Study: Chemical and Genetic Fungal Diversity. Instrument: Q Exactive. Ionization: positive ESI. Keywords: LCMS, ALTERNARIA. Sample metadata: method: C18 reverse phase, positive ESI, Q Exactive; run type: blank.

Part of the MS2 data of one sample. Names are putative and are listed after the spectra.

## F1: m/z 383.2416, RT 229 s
95.0489,21.9 [C6H7O+] 109.1009,22.1 [C8H13+] 119.0852,24.9 [C9H11+] 121.1009,31.7 [C9H13+] 123.0437,49.1 [C7H7O2+] 141.0543,31.9 [C7H9O3+] 147.1165,27.0 [C11H15+] 187.1476,21.3 [C14H19+ loss of C7H16O6] 189.1633,62.5 [C14H21+ loss of C7H14O6] 221.1165,30.3 [C13H17O3+ loss of C8H18O3] 272.0674,23.0 311.1995,33.1 [C21H27O2+ loss of H8O4] 329.2101,100.0 [C21H29O3+ loss of 3 H2O] 347.2205,53.9 [C21H31O4+ loss of 2 H2O]
## F2: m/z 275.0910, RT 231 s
151.0385,100.0 [C8H7O3+ loss of C7H8O2] 201.0905,10.8 [C13H13O2+ loss of C2H2O3] 229.0853,9.8 [C14H13O3+ loss of CH2O2] 239.0696,5.8 [C15H11O3+ loss of 2 H2O] 257.0801,89.8 [C15H13O4+ loss of H2O] 258.0836,6.7 275.0908,52.6 [C15H15O5+ (precursor)]
## F3: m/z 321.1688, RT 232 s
95.0489,24.8 [C6H7O+] 121.1009,37.9 [C9H13+] 123.0437,48.8 [C7H7O2+ loss of C11H18O3] 141.0543,26.8 [C7H9O3+ loss of C11H16O2] 145.1008,25.9 [C11H13+ loss of C7H12O5] 161.0957,26.5 [C11H13O+ loss of C7H12O4] 163.1113,100.0 [C11H15O+ loss of C7H10O4] 181.1219,63.1 [C11H17O2+ loss of C7H8O3] 231.0647,27.1 257.1530,32.2 [C17H21O2+ loss of CH2O2 + H2O] 267.1374,49.9 [C18H19O2+ loss of 3 H2O] 285.1479,66.2 [C18H21O3+ loss of 2 H2O] 303.1583,72.9 [C18H23O4+ loss of H2O] 321.1687,79.5 [C18H25O5+ (precursor)]
## F4: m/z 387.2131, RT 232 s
247.1662,47.6 [C14H24NaO2+ loss of C7H8O3] 248.1696,4.2 387.2129,100.0 [C21H32NaO5+ (precursor)]
## F5: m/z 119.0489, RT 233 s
60.0445,10.6 65.0386,7.4 [C5H5+ loss of C3H2O] 72.0806,4.4 91.0540,97.1 [C7H7+ loss of CO] 92.0492,37.5 119.0489,100.0 [C8H7O+ (precursor)]
## F6: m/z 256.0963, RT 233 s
110.0598,23.7 [C6H8NO+ loss of C9H6O2] 147.0437,100.0 [C9H7O2+ loss of C6H7NO] 169.0644,13.0 [C12H9O+ loss of C3H5NO2] 197.0594,16.6 [C13H9O2+ loss of C2H5NO] 198.0673,10.1 [C13H10O2+•] 201.0905,18.5 [C13H13O2+ loss of C2HNO] 211.0748,21.1 [C14H11O2+ loss of CH3NO] 215.0698,7.7 [C13H11O3+ loss of C2H3N] 225.0541,10.0 [C14H9O3+ loss of CH5N] 229.0854,48.0 [C14H13O3+ loss of HCN] 239.0696,20.1 [C15H11O3+ loss of NH3] 242.0566,10.1 243.0647,9.1 256.0962,49.1 [C15H14NO3+ (precursor)]
## F7: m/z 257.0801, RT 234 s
147.0437,6.8 [C9H7O2+ loss of C6H6O2] 169.0643,4.1 [C12H9O+ loss of C3H4O3] 183.0801,2.6 [C13H11O+ loss of C2H2O3] 197.0593,5.7 [C13H9O2+ loss of C2H4O2] 198.0670,4.6 [C13H10O2+•] 201.0905,7.3 [C13H13O2+ loss of C2O2] 211.0749,8.8 [C14H11O2+ loss of CH2O2] 215.0695,2.5 [C13H11O3+ loss of C2H2O] 225.0542,3.7 [C14H9O3+ loss of CH4O] 229.0853,15.4 [C14H13O3+ loss of CO] 239.0696,10.1 [C15H11O3+ loss of H2O] 242.0565,2.8 [C14H10O4+•] 243.0645,2.5 [C14H11O4+ loss of CH2] 257.0801,100.0 [C15H13O4+ (precursor)]
## F8: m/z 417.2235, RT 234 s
163.0386,4.1 [C9H7O3+] 177.0519,2.0 [C8H10NaO3+] 245.1507,1.6 [C14H22NaO2+ loss of C8H12O4] 247.1662,2.8 [C14H24NaO2+ loss of C8H10O4] 263.1612,34.2 [C14H24NaO3+ loss of C8H10O3] 264.1648,3.4 349.0584,1.8 367.0689,3.3 417.2240,100.0 [C22H34NaO6+ (precursor)]
## F9: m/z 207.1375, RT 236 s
81.0697,6.2 [C6H9+ loss of C7H10O2] 84.9595,13.4 105.0697,10.0 [C8H9+ loss of C5H10O2] 107.0853,6.6 [C8H11+ loss of C5H8O2] 108.0442,5.7 119.0853,6.1 [C9H11+ loss of C4H8O2] 121.0282,6.5 [C7H5O2+ loss of C6H14] 143.9966,7.4 147.1165,11.4 [C11H15+ loss of C2H4O2] 159.1165,5.3 [C12H15+ loss of CH4O2] 161.1321,50.0 [C12H17+ loss of CH2O2] 177.0880,29.1 189.1270,25.7 [C13H17O+ loss of H2O] 207.1375,100.0 [C13H19O2+ (precursor)]
## F10: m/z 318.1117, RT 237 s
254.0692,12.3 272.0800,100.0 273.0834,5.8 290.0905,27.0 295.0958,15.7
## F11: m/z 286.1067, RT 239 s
110.0598,12.5 [C6H8NO+ loss of C10H8O3] 113.0594,11.0 [C6H9O2+ loss of C10H7NO2] 145.0281,18.8 [C9H5O2+ loss of C7H11NO2] 177.0542,100.0 [C10H9O3+ loss of C6H7NO] 178.0576,6.0 286.1067,34.5 [C16H16NO4+ (precursor)]
## F12: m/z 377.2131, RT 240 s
163.0723,53.6 [C6H7N6+] 177.0879,100.0 [C7H9N6+] 178.0921,5.2 207.0984,94.1 [C8H11N6O+ loss of C6H18O5] 208.1020,6.1 239.1246,20.5 253.1402,4.9 269.1349,17.9 272.0793,4.3 283.1505,20.7 [C11H19N6O3+ loss of C3H10O3] 301.1609,4.6 [C11H21N6O4+ loss of C3H8O2] 359.1456,16.7
## F13: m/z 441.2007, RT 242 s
145.0281,15.4 [C9H5O2+] 177.0543,100.0 [C10H9O3+] 178.0578,6.9 265.1543,26.7 [C14H21N2O3+ loss of C10H8O3] 337.1586,7.4 420.1782,8.0
## F14: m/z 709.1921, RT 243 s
167.0311,19.0 [C6H8NaO4+] 177.0543,27.4 [C10H9O3+] 199.0363,22.0 [C10H8NaO3+] 209.0420,5.2 [C8H10NaO5+] 227.0522,4.8 [C8H12NaO6+] 251.0519,4.4 [C10H12NaO6+] 259.0571,8.1 [C12H12NaO5+] 311.0731,4.0 [C12H16NaO8+] 329.0834,18.7 [C12H18NaO9+] 331.0775,4.9 [C15H16NaO7+] 403.0989,27.6 [C18H20NaO9+] 421.1093,100.0 [C18H22NaO10+] 422.1130,12.2 709.1921,72.6 [C30H38NaO18+ (precursor)]
## F15: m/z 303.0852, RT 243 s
113.0595,75.6 [C6H9O2+ loss of C10H6O4] 183.0437,32.7 [C12H7O2+ loss of C4H8O4] 187.0749,13.5 [C12H11O2+ loss of C4H4O4] 215.0698,100.0 [C13H11O3+ loss of C3H4O3] 216.0733,7.0 231.0647,53.8 [C13H11O4+ loss of C3H4O2] 247.0959,14.9 [C14H15O4+ loss of C2O2] 256.1026,11.6 257.0439,16.7 [C14H9O5+ loss of C2H6O] 261.0753,7.5 [C14H13O5+ loss of C2H2O] 261.1090,13.6 275.0546,6.9 [C14H11O6+ loss of C2H4] 279.1184,12.8 303.0854,31.0 [C16H15O6+ (precursor)]
## F16: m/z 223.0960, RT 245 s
111.0438,25.0 [C6H7O2+ loss of C6H8O2] 113.9634,8.9 135.0438,11.2 [C8H7O2+ loss of C4H8O2] 136.0390,8.4 141.9582,8.6 145.0644,9.3 [C10H9O+ loss of C2H6O3] 145.1009,9.4 [C11H13+ loss of CH2O4] 149.0595,18.8 [C9H9O2+ loss of C3H6O2] 159.9688,12.8 177.0905,8.2 [C11H13O2+ loss of CH2O2] 178.1222,8.4 181.0855,70.7 [C10H13O3+ loss of C2H2O] 205.0854,91.6 [C12H13O3+ loss of H2O] 223.0958,100.0 [C12H15O4+ (precursor)]
## F17: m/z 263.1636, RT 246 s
81.0697,8.8 [C6H9+ loss of C10H14O3] 95.0489,24.0 [C6H7O+ loss of C10H16O2] 95.0853,7.3 [C7H11+ loss of C9H12O3] 99.0438,7.3 [C5H7O2+ loss of C11H16O] 105.0697,12.0 [C8H9+ loss of C8H14O3] 125.0594,8.7 [C7H9O2+ loss of C9H14O] 133.1009,11.2 [C10H13+ loss of C6H10O3] 147.1165,31.0 [C11H15+ loss of C5H8O3] 151.0750,39.5 [C9H11O2+ loss of C7H12O] 175.1113,13.3 [C12H15O+ loss of C4H8O2] 195.1011,14.7 [C11H15O3+ loss of C5H8] 203.1061,18.3 [C13H15O2+ loss of C3H8O] 245.1530,21.8 [C16H21O2+ loss of H2O] 263.1635,100.0 [C16H23O3+ (precursor)]
## F18: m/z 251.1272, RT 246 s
57.0337,13.8 [C3H5O+ loss of C11H14O3] 99.0439,16.1 [C5H7O2+ loss of C9H12O2] 151.0386,44.8 [C8H7O3+ loss of C6H12O] 151.0746,4.6 [C9H11O2+ loss of C5H8O2] 153.0905,9.8 [C9H13O2+ loss of C5H6O2] 161.0591,4.5 [C10H9O2+ loss of C4H10O2] 179.0699,100.0 [C10H11O3+ loss of C4H8O] 180.0733,5.4 191.0699,5.8 [C11H11O3+ loss of C3H8O] 191.1059,5.3 [C12H15O2+ loss of C2H4O2] 197.0805,91.3 [C10H13O4+ loss of C4H6] 209.1164,6.9 [C12H17O3+ loss of C2H2O] 233.1165,4.1 [C14H17O3+ loss of H2O] 251.1268,17.1 [C14H19O4+ (precursor)]
## F19: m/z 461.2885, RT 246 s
85.0647,5.7 [C5H9O+] 123.0801,7.3 [C8H11O+] 311.1995,16.6 [C21H27O2+ loss of C6H14O4] 329.2097,5.1 [C21H29O3+ loss of C6H12O3] 357.2051,5.4 [C22H29O4+ loss of C5H12O2] 389.2457,8.6 [C27H33O2+ loss of H8O4] 398.1823,7.0 407.2570,36.5 [C27H35O3+ loss of 3 H2O] 408.2600,6.3 425.2675,100.0 [C27H37O4+ loss of 2 H2O] 426.2705,16.6 443.2777,25.4 [C27H39O5+ loss of H2O] 444.2822,4.9 461.2884,33.9 [C27H41O6+ (precursor)]
## F20: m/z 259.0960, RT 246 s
57.0701,2.3 [C4H9+] 105.0333,2.3 [C7H5O+ loss of C8H10O3] 109.0282,18.3 [C6H5O2+ loss of C9H10O2] 137.0595,5.1 [C8H9O2+ loss of C7H6O2] 177.0542,11.8 [C10H9O3+ loss of C5H6O] 199.0750,3.9 [C13H11O2+ loss of C2H4O2] 213.0905,17.5 [C14H13O2+ loss of CH2O2] 217.0851,3.1 [C13H13O3+ loss of C2H2O] 226.0905,3.9 227.0697,5.1 [C14H11O3+ loss of CH4O] 231.0650,4.0 [C13H11O4+ loss of C2H4] 231.1005,3.3 [C14H15O3+ loss of CO] 241.0853,15.5 [C15H13O3+ loss of H2O] 259.0957,100.0 [C15H15O4+ (precursor)]

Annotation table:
F1 (383.2416): Ion formula C21H35O6+; adduct and structure open. Likely class: Prenol lipids. (p = 1.00)
F2 (275.0910): Ion formula C15H15O5+; adduct and structure open.
F3 (321.1688): C18H25O5+; most likely C18H24O5 as [M+H]+. No structure assigned. (p = 0.97).
Possible structures for C18H24O5 [M+H]+ (probability): CC12CCC3C(CCC4(O)C(O)C(=O)C=CC34O)C1CCC2=O, p=0.04; Tricycloalternarene L, CC(CCC(=O)O)C1=CCC2(C)OC3=C(CC12)C(=O)CCC3O, p=0.03; Tricycloalternarene a, CC(CCC(=O)O)C1=CCC2(C)OC3=C(CC12)C(=O)C(O)CC3, p=0.03; something else, p=0.90
F4 (387.2131): C21H32NaO5+; most likely C21H32O5 as [M+Na]+. No structure assigned. (p = 0.98).
Possible structures for C21H32O5 [M+Na]+ (probability): Talarolutin B, CC1CC(=O)C2=C(O1)OC1(C)CCC3C(C)(C)C(O)CC(O)C3(C)C1C2, p=0.22; Tricycloalternarene 6a, CC(CCC(O)C(C)(C)O)C1=CCC2(C)OC3=C(CC12)C(=O)CCC3O, p=0.11; Tricycloalternarene E, CC(CO)CCCC(C)C1=CCC2(C)OC3=C(CC12O)C(=O)C(O)CC3, p=0.11; Tricycloalternarene 6b, CC(CCC(O)C(C)(C)O)C1=CCC2(C)OC3=C(CC12)C(=O)C(O)CC3, p=0.08; something else, p=0.48
F5 (119.0489): Ion formula C8H7O+; adduct and structure open. Possibly formed in the source.
F6 (256.0963): Ion formula C15H14NO3+; adduct and structure open. (p = 1.00)
F7 (257.0801): Ion formula C15H13O4+; adduct and structure open. (p = 1.00)
F8 (417.2235): C22H34NaO6+; most likely C22H34O6 as [M+Na]+. No structure assigned. Likely class: Prenol lipids. (p = 0.94).
Possible structures for C22H34O6 [M+Na]+ (probability): Guignardone W, COC1CC(O)C2=C(CC3C(C(C)=CCC(O)C(C)(C)O)CCC3(C)O2)C1=O, p=0.15; something else, p=0.85
F9 (207.1375): Ion formula C13H19O2+; adduct and structure open. (p = 1.00)
F10 (318.1117): No annotation.
F11 (286.1067): C16H16NO4+; most likely C16H15NO4 as [M+H]+. No structure assigned. Likely class: Cinnamic acids and derivatives.
F12 (377.2131): [M+H]+ of C14H28N6O6; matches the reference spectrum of COCN(CO)c1nc(N(COC)COC)nc(N(COC)COC)n1.
F13 (441.2007): Level 3: C24H28N2O6 | [M+H]+ | Diferuloyl putrescine or isomer | COc1cc(C=CC(=O)NCCCCNC(=O)C=Cc2ccc(O)c(OC)c2)ccc1O. Belongs to Phenols.
F14 (709.1921): C30H38NaO18+; most likely C30H38O18 as [M+Na]+. No structure assigned. Likely class: Carboxylic acids and derivatives.
Possible structures for C30H38O18 [M+Na]+ (probability): COc1cc(C=CC(=O)OCC2OC(COC(C)=O)(OC3OC(COC(C)=O)C(OC(C)=O)C(OC(C)=O)C3O)C(O)C2O)ccc1O (in silico), p=0.15; COc1cc(C=CC(=O)OC2C(O)C(CO)OC2(COC(C)=O)OC2OC(COC(C)=O)C(O)C(OC(C)=O)C2OC(C)=O)ccc1O, p=0.05; COc1cc(C=CC(=O)OCC2OC(COC(C)=O)(OC3OC(COC(C)=O)C(OC(C)=O)C(O)C3OC(C)=O)C(O)C2O)ccc1O, p=0.05; something else, p=0.75
F15 (303.0852): Ion formula C16H15O6+; adduct and structure open.
F16 (223.0960): C12H15O4+; most likely C12H14O4 as [M+H]+. No structure assigned. (p = 0.93)
F17 (263.1636): Ion formula C16H23O3+; adduct and structure open. (p = 1.00)
F18 (251.1272): C14H19O4+; most likely C14H18O4 as [M+H]+. No structure assigned.
F19 (461.2885): Ion formula C27H41O6+; adduct and structure open. Likely class: Steroids and steroid derivatives. (p = 0.98)
F20 (259.0960): Ion formula C15H15O4+; adduct and structure open. (p = 1.00)
